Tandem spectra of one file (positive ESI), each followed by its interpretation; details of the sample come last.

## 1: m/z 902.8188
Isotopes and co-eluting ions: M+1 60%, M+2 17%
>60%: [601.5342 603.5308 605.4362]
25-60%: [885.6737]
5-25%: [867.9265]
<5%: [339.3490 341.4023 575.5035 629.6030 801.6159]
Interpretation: Best ion formula, uncertain: C57H108NO6+. Retention time: 51.1 min. CE 35.

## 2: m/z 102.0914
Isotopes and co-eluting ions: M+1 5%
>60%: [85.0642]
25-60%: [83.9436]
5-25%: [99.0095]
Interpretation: Composition C5H12NO+; not identified further. Retention time: 35.0 min. CE 35.

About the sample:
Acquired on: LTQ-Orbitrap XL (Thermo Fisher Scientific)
Sample metadata: blank or medium control
Study: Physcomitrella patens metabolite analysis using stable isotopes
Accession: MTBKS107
